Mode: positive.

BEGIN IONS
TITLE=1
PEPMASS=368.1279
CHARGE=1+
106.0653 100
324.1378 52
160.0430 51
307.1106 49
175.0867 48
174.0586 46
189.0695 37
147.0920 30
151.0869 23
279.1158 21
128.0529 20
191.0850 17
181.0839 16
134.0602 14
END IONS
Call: Ion C16H22N3O5S+, likely [M+H]+ of C16H21N3O5S; structure open. Class: Carboxylic acids and derivatives. Eluted at 78 s.
Possible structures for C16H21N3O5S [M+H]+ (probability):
  CC1(C)SC(C(NC(=O)C(N)c2ccccc2)C(=O)O)NC1C(=O)O 51%
  something else 49%
Peak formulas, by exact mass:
  324.1378 C15H22N3O3S+
  307.1106 C15H19N2O3S+
  279.1158 C14H19N2O2S+
  181.0839 C8H11N3O2+•
  175.0867 C10H11N2O+
  174.0586 C7H12NO2S+
  160.0430 C6H10NO2S+
  151.0869 C8H11N2O+
  147.0920 C9H11N2+
  134.0602 C8H8NO+
  128.0529 C6H10NS+
  106.0653 C7H8N+

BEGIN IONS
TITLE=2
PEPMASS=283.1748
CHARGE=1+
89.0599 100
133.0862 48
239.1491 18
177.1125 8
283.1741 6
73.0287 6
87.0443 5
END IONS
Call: Level 2: Hexaethylene glycol | C12H26O7 | [M+H]+ | OCCOCCOCCOCCOCCOCCO. Compound class: Organic oxygen compounds / Organooxygen compounds. Eluted at 44 s.
Peak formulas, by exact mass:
  283.1741 C12H27O7+ precursor
  239.1491 C10H23O6+
  177.1125 C8H17O4+ (*CCOCCOCCOCCO)
  133.0862 C6H13O3+ (*CCOCCOCCO)
  89.0599 C4H9O2+ (*CCOCCO)
  87.0443 C4H7O2+

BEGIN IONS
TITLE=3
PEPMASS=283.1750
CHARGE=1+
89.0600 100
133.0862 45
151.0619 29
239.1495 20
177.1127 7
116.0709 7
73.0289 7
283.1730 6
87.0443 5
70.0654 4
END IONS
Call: C12H26O7, [M+H]+: Hexaethylene glycol or an isomer (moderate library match). OCCOCCOCCOCCOCCOCCO. Compound class: Organooxygen compounds. Eluted at 34 s.
Peak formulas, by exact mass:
  283.1730 C12H27O7+ precursor
  239.1495 C10H23O6+
  177.1127 C8H17O4+
  133.0862 C6H13O3+
  89.0600 C4H9O2+
  87.0443 C4H7O2+

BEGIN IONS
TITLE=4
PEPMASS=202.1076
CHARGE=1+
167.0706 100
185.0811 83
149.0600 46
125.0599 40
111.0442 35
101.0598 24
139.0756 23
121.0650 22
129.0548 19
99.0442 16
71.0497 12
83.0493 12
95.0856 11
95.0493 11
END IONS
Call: Ion formula C9H16NO4+; adduct and structure open. Eluted at 70 s.
Peak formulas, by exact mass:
  185.0811 C9H13O4+
  167.0706 C9H11O3+
  149.0600 C9H9O2+
  139.0756 C8H11O2+
  129.0548 C6H9O3+
  125.0599 C7H9O2+
  121.0650 C8H9O+
  111.0442 C6H7O2+
  101.0598 C5H9O2+
  99.0442 C5H7O2+
  95.0856 C7H11+
  95.0493 C6H7O+
  83.0493 C5H7O+
  71.0497 C4H7O+

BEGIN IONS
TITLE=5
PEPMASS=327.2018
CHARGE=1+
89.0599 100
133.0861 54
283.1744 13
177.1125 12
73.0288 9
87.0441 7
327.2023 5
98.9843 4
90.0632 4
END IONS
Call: Ion formula C14H31O8+; adduct and structure open. Class: Organooxygen compounds. Eluted at 59 s.
Peak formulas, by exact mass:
  327.2023 C14H31O8+ precursor
  283.1744 C12H27O7+
  177.1125 C8H17O4+
  133.0861 C6H13O3+
  89.0599 C4H9O2+
  87.0441 C4H7O2+
  73.0288 C3H5O2+

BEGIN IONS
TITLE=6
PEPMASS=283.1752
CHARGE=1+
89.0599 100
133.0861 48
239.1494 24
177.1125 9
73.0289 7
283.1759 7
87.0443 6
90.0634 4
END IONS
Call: Putatively Hexaethylene glycol (C12H26O7, [M+H]+): OCCOCCOCCOCCOCCOCCO Stereochemistry is not determined. Belongs to Organic oxygen compounds > Organooxygen compounds. Eluted at 13 s.
Peak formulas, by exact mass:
  283.1759 C12H27O7+ precursor
  239.1494 C10H23O6+
  177.1125 C8H17O4+ (*CCOCCOCCOCCO)
  133.0861 C6H13O3+ (*CCOCCOCCO)
  89.0599 C4H9O2+ (*CCOCCO)
  87.0443 C4H7O2+

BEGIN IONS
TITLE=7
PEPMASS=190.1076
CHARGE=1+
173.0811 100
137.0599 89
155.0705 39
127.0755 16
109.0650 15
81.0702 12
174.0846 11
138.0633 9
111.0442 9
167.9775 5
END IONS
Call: Ion formula C8H16NO4+; adduct and structure open. Eluted at 83 s.
Peak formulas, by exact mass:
  173.0811 C8H13O4+
  155.0705 C8H11O3+
  137.0599 C8H9O2+
  127.0755 C7H11O2+
  111.0442 C6H7O2+
  109.0650 C7H9O+
  81.0702 C6H9+

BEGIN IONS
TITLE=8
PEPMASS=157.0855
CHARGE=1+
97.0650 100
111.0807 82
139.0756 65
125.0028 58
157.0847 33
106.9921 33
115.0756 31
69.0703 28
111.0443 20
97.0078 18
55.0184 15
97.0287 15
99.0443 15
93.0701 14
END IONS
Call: Ion formula C8H13O3+; adduct and structure open. Eluted at 32 s.
Peak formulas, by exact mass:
  157.0847 C8H13O3+ precursor
  139.0756 C8H11O2+
  115.0756 C6H11O2+
  111.0807 C7H11O+
  111.0443 C6H7O2+
  99.0443 C5H7O2+
  97.0650 C6H9O+
  97.0287 C5H5O2+
  93.0701 C7H9+
  69.0703 C5H9+
  55.0184 C3H3O+

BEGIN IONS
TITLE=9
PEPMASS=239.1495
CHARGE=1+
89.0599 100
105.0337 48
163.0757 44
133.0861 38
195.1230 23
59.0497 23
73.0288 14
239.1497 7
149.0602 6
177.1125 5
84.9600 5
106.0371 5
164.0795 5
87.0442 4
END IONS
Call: Ion formula C10H23O6+; adduct and structure open. Class: Organooxygen compounds. Possibly formed in the source. Eluted at 13 s.
Peak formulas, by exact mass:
  239.1497 C10H23O6+ precursor
  195.1230 C8H19O5+
  177.1125 C8H17O4+
  133.0861 C6H13O3+
  105.0337 C7H5O+
  89.0599 C4H9O2+
  87.0442 C4H7O2+
  73.0288 C3H5O2+
  59.0497 C3H7O+

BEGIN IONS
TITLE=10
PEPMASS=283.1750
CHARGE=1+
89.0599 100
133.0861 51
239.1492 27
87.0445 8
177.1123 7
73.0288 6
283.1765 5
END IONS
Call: [M+H]+ of Hexaethylene glycol (C12H26O7); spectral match. OCCOCCOCCOCCOCCOCCO. Class: Organooxygen compounds. Eluted at 3 s.
Peak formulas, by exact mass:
  283.1765 C12H27O7+ precursor
  239.1492 C10H23O6+
  177.1123 C8H17O4+ (*CCOCCOCCOCCO)
  133.0861 C6H13O3+ (*CCOCCOCCO)
  89.0599 C4H9O2+ (*CCOCCO)
  87.0445 C4H7O2+

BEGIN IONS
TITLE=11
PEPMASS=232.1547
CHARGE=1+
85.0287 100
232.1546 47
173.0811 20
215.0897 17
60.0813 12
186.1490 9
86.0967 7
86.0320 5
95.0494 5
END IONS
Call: acylcarnitine; CAR 4:0; C11H21NO4; [M+H]+. Eluted at 48 s.
Peak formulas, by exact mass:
  232.1546 C11H22NO4+ precursor
  186.1490 C10H20NO2+
  173.0811 C8H13O4+
  95.0494 C6H7O+
  86.0967 C5H12N+
  85.0287 C4H5O2+
  60.0813 C3H10N+

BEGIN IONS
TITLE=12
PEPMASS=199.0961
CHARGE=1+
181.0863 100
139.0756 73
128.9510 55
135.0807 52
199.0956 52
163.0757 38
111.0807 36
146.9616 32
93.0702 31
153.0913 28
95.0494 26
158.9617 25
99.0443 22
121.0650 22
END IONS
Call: Ion C10H15O4+, likely [M+H]+ of C10H14O4; structure open. Eluted at 41 s.
Possible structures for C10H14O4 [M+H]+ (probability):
  1-(2-methyl-5-oxooxolan-2-yl)pentane-1,4-dione, CC(=O)CCC(=O)C1(C)CCC(=O)O1 35%
  2-(3-carboxy-2-hydroxypropyl)-3-methyl-2-cyclopentenone, CC1=C(CC(O)CC(=O)O)C(=O)CC1 6%
  Stagonolide d, CC1OC(=O)CCC(O)C=CC2OC12 4%
  something else 55%
Peak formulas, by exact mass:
  199.0956 C10H15O4+ precursor
  181.0863 C10H13O3+
  163.0757 C10H11O2+
  153.0913 C9H13O2+
  139.0756 C8H11O2+
  135.0807 C9H11O+
  121.0650 C8H9O+
  111.0807 C7H11O+
  99.0443 C5H7O2+
  95.0494 C6H7O+
  93.0702 C7H9+

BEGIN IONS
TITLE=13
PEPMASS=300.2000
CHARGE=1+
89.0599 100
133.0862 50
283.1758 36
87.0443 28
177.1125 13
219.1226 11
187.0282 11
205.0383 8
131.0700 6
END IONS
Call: [M+NH4]+ of C12H26O7: Hexaethylene glycol, OCCOCCOCCOCCOCCOCCO. Class: Organooxygen compounds. Eluted at 62 s.
Possible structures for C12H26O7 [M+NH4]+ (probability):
  Hexaethylene glycol, OCCOCCOCCOCCOCCOCCO 90%
  something else 10%
Peak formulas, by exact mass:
  283.1758 C12H27O7+
  219.1226 C10H19O5+
  133.0862 C6H13O3+ (*CCOCCOCCO)
  131.0700 C6H11O3+
  89.0599 C4H9O2+ (*CCOCCO)
  87.0443 C4H7O2+

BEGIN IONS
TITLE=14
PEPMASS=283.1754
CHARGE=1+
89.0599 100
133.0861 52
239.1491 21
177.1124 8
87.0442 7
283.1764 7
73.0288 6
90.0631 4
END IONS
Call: [M+H]+, C12H26O7, OCCOCCOCCOCCOCCOCCO, Hexaethylene glycol [level 2]. Belongs to Organooxygen compounds. Eluted at 55 s.
Peak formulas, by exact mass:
  283.1764 C12H27O7+ precursor
  239.1491 C10H23O6+
  177.1124 C8H17O4+ (*CCOCCOCCOCCO)
  133.0861 C6H13O3+ (*CCOCCOCCO)
  89.0599 C4H9O2+ (*CCOCCO)
  87.0442 C4H7O2+

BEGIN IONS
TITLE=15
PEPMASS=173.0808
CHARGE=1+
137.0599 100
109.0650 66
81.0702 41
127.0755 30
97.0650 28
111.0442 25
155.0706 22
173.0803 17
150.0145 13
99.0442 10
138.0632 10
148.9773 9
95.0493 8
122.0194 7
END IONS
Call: Ion formula C8H13O4+; adduct and structure open. Eluted at 83 s.
Peak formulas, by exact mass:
  173.0803 C8H13O4+ precursor
  155.0706 C8H11O3+
  137.0599 C8H9O2+
  127.0755 C7H11O2+
  111.0442 C6H7O2+
  109.0650 C7H9O+
  99.0442 C5H7O2+
  97.0650 C6H9O+
  95.0493 C6H7O+
  81.0702 C6H9+

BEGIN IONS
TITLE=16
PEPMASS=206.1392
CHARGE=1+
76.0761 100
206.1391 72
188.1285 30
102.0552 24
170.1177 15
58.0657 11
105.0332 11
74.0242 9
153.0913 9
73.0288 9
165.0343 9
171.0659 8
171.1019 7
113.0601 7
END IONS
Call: Ion formula C9H20NO4+; adduct and structure open. Eluted at 43 s.
Peak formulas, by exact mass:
  206.1391 C9H20NO4+ precursor
  188.1285 C9H18NO3+
  171.1019 C9H15O3+
  170.1177 C9H16NO2+
  153.0913 C9H13O2+
  113.0601 C6H9O2+
  105.0332 C7H5O+
  102.0552 C4H8NO2+
  76.0761 C3H10NO+
  74.0242 C2H4NO2+
  73.0288 C3H5O2+
  58.0657 C3H8N+

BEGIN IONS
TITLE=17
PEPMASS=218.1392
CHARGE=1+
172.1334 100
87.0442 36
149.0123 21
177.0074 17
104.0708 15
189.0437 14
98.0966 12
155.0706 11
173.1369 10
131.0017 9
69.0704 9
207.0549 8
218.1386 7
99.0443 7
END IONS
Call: Ion formula C10H20NO4+; adduct and structure open. Class: Carboxylic acids and derivatives. Eluted at 54 s.
Peak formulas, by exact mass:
  218.1386 C10H20NO4+ precursor
  172.1334 C9H18NO2+
  155.0706 C8H11O3+
  104.0708 C4H10NO2+
  99.0443 C5H7O2+
  98.0966 C6H12N+
  87.0442 C4H7O2+
  69.0704 C5H9+

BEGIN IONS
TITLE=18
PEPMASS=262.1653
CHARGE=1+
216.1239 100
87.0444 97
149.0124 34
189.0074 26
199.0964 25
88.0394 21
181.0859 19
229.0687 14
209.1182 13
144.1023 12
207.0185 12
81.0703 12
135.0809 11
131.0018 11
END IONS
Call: Ion formula C12H24NO5+; adduct and structure open. Eluted at 39 s.
Peak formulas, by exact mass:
  216.1239 C10H18NO4+
  209.1182 C12H17O3+
  199.0964 C10H15O4+
  181.0859 C10H13O3+
  135.0809 C9H11O+
  87.0444 C4H7O2+
  81.0703 C6H9+

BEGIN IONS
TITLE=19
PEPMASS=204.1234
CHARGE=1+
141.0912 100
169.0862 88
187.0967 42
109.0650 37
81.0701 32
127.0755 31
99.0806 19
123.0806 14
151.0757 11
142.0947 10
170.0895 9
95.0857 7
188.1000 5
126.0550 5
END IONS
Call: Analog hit: gamma-Octanolactone | CCCCC1CCC(=O)O1 | [M+NH4]+ | delta +43.9898 | +CO2. So [M+NH4]+ of C9H14O4. The link is tentative. Eluted at 55 s.
Peak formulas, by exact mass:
  187.0967 C9H15O4+
  169.0862 C9H13O3+
  151.0757 C9H11O2+
  141.0912 C8H13O2+
  127.0755 C7H11O2+
  81.0701 C6H9+

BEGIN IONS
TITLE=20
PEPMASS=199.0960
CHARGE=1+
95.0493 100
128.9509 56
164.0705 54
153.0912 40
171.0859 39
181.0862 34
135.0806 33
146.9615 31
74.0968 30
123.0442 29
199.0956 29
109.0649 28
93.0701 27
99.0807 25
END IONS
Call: Ion C10H15O4+, likely [M+H]+ of C10H14O4; structure open. Eluted at 62 s.
Peak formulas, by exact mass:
  199.0956 C10H15O4+ precursor
  181.0862 C10H13O3+
  153.0912 C9H13O2+
  135.0806 C9H11O+
  123.0442 C7H7O2+
  109.0649 C7H9O+
  99.0807 C6H11O+
  95.0493 C6H7O+
  93.0701 C7H9+

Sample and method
Sample origin: Homo sapiens
Acquired on: Q Exactive
Extract: ethanol-water (9:1)
Time: day 2
Material: feces
Method: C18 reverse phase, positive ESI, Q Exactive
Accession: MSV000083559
